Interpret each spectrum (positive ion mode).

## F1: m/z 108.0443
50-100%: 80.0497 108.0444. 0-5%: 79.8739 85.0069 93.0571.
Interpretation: Composition C6H6NO+; not identified further. Possibly formed in the source. Confidence 1.00. Retention time: 171 s.

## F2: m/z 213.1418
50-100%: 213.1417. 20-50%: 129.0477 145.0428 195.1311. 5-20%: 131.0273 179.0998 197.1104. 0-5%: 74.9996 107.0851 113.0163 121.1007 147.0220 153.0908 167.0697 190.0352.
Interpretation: No confident match or formula. Retention time: 174 s.

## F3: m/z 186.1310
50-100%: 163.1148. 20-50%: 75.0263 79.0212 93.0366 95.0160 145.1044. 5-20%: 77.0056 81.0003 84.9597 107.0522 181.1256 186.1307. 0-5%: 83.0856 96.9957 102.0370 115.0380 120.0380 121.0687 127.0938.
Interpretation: Not annotated. Retention time: 185 s.

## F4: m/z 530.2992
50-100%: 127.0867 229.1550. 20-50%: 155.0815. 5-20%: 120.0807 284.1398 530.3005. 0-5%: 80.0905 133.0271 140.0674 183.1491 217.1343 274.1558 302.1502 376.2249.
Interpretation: C27H40N5O6+; most likely C27H39N5O6 as [M+H]+. No structure assigned. Likely class: Polypeptides. Confidence 0.97. Retention time: 190 s.
Structure candidates for C27H39N5O6 [M+H]+, most likely first: CCC(C)C(NC(=O)C1CCCN1C(=O)C(Cc1ccccc1)NC(=O)C1CCCN1C(=O)CN)C(=O)O, p=0.49; CC(C)CC(NC(=O)C1CCCN1C(=O)C(Cc1ccccc1)NC(=O)C1CCCN1C(=O)CN)C(=O)O, p=0.21; something else, p=0.30

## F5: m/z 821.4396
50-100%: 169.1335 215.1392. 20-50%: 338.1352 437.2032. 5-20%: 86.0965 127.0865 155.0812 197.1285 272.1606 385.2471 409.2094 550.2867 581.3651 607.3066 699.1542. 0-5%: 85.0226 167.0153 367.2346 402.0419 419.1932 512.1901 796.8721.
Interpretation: C38H61N8O12+; most likely C38H60N8O12 as [M+H]+. No structure assigned. Confidence 0.93. Retention time: 194 s.
Structure candidates for C38H60N8O12 [M+H]+, most likely first: CC(C)CC(NC(=O)C(NC(=O)C1CCCN1C(=O)C(CCC(=O)O)NC(=O)C1CCC(=O)N1)C(C)C)C(=O)NCC(=O)N1CCCC1C(=O)NC(C(=O)O)C(C)C (in silico), p=0.17; something else, p=0.83

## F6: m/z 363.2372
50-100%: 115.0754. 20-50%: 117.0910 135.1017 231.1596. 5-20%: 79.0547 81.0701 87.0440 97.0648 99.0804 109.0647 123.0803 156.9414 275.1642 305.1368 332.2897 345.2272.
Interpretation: C18H35O7+; most likely C18H34O7 as [M+H]+. No structure assigned. Confidence 0.98. Retention time: 212 s.
Structure candidates for C18H34O7 [M+H]+, most likely first: CCC(CO)(COC(=O)CCCCCO)COC(=O)CCCCCO, p=0.41; something else, p=0.59

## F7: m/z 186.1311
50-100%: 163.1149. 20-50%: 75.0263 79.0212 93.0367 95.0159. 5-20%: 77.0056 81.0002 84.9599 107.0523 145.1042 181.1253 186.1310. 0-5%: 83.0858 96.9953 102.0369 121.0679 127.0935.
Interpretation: Unknown. Retention time: 213 s.

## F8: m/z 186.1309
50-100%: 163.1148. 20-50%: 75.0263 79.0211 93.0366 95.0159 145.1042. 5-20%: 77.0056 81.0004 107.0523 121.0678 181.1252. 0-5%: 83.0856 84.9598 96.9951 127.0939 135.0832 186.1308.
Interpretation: No annotation. Retention time: 235 s.

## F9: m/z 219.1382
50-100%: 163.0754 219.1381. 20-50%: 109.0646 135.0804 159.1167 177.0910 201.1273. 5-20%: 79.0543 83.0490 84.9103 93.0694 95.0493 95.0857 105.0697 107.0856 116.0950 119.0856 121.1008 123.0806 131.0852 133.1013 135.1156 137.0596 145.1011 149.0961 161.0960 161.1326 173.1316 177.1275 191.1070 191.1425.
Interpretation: Composition C14H19O2+; not identified further. Confidence 1.00. Retention time: 238 s.

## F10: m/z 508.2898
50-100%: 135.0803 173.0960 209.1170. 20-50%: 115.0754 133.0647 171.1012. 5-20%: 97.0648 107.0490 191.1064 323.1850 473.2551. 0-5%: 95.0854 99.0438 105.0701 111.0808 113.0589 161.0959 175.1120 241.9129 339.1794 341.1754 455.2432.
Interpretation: C27H42NO8+; most likely C27H38O8 as [M+NH4]+. No structure assigned. Confidence 0.97. Retention time: 265 s.

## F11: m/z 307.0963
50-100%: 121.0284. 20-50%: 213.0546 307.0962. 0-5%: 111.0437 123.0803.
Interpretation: C19H15O4+; most likely C19H14O4 as [M+H]+. No structure assigned. Likely class: Benzene and substituted derivatives. Confidence 0.98. Retention time: 268 s.
Structure candidates for C19H14O4 [M+H]+, most likely first: O=C(c1ccc(O)cc1)c1ccc(O)cc1-c1ccc(O)cc1, p=0.11; [4-(4-hydroxyphenoxy)phenyl]-(4-hydroxyphenyl)methanone, O=C(c1ccc(O)cc1)c1ccc(Oc2ccc(O)cc2)cc1, p=0.04; O=C(c1ccc(O)cc1)c1ccc(O)c(-c2ccc(O)cc2)c1, p=0.03; something else, p=0.82

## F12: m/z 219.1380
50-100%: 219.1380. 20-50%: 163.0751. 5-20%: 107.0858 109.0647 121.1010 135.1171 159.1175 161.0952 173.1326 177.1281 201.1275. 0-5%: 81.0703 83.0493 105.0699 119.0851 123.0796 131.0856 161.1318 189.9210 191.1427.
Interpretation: Composition C14H19O2+; not identified further. Confidence 1.00. Retention time: 277 s.

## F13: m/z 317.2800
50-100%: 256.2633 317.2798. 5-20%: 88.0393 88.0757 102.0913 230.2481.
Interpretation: Composition C17H37N2O3+; not identified further. Confidence 0.97. Retention time: 279 s.
Structure candidates for C17H36N2O3 [M+H]+, most likely first: CCCCCCCCCCCCN(CCO)CCOC(N)=O (in silico), p=0.11; something else, p=0.89

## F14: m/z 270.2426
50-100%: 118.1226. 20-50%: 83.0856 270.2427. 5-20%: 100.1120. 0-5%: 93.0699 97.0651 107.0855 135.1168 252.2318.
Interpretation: Composition C16H32NO2+; not identified further. Confidence 1.00. Retention time: 286 s.

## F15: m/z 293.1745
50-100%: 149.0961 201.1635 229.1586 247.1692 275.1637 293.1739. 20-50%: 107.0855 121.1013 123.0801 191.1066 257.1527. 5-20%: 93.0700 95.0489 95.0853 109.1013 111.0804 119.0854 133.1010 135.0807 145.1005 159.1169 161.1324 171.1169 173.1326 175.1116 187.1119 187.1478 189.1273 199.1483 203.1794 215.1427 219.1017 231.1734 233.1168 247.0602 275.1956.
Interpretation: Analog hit: Damsin | C=C1C(=O)OC2C1CCC(C)C1CCC(=O)C12C | [M+H]+ | delta +44.0262 | +C2H4O. Ion C17H25O4+, neutral C17H24O4. The formula is firmer than the structure. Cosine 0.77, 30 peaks. Retention time: 287 s.

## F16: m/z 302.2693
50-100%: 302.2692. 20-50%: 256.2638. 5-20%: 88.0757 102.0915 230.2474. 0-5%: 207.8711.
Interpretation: C17H36NO3+; most likely C17H35NO3 as [M+H]+. No structure assigned. Likely class: Carboxylic acids and derivatives. Confidence 0.75. Retention time: 293 s.
Structure candidates for C17H35NO3 [M+H]+, most likely first: 2-[dodecyl(2-hydroxyethyl)amino]propanoic acid, CCCCCCCCCCCCN(CCO)C(C)C(=O)O, p=0.28; something else, p=0.72

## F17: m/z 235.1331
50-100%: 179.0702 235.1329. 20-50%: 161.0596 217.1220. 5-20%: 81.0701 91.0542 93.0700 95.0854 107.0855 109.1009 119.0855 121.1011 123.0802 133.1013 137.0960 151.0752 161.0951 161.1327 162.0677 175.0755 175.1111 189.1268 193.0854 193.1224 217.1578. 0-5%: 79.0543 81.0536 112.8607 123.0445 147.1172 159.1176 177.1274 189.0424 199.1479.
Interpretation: Composition C14H19O3+; not identified further. Confidence 1.00. Retention time: 295 s.

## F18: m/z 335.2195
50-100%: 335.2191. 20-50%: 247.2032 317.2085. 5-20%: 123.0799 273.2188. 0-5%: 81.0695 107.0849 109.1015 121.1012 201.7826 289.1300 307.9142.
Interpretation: C18H32NaO4+; most likely C18H32O4 as [M+Na]+. No structure assigned. Confidence 0.94. Retention time: 310 s.

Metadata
MS platform: Q Exactive
Run type: blank
Project: Homechem LCMS data
